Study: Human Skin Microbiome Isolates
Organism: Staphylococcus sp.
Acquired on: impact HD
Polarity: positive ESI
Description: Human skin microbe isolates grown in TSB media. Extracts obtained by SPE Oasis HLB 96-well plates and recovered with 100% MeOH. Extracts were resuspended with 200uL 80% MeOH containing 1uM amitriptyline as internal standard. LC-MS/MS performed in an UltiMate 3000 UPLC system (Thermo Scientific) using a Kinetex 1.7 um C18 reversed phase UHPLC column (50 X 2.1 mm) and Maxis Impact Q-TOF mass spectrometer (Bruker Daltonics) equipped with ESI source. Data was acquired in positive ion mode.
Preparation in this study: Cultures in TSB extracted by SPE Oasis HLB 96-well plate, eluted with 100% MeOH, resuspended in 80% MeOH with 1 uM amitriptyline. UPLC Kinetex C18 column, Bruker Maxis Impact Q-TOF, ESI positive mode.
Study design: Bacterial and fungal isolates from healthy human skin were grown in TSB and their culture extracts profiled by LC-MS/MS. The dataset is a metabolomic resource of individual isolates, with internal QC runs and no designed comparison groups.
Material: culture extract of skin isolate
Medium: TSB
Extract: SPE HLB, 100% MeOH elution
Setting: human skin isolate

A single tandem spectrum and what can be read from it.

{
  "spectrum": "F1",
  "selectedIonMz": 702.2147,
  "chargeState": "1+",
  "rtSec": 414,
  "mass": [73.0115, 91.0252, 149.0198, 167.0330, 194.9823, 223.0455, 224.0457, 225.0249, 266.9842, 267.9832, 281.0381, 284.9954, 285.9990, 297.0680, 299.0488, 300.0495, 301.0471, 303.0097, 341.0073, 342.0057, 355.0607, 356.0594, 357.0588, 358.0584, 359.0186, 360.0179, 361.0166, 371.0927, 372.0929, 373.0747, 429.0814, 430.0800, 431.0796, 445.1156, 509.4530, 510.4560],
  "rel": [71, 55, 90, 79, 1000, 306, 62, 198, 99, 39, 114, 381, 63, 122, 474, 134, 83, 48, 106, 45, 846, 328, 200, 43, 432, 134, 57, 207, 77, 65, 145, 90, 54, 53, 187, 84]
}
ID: Formula only (level 4): C30H34F3N3O13, [M+H]+.
Fragment ions: 373.0747: C13H16F3O9+; 360.0179: C10H9F3NO10+; 223.0455: C7H11O8+; 167.0330: C8H7O4+
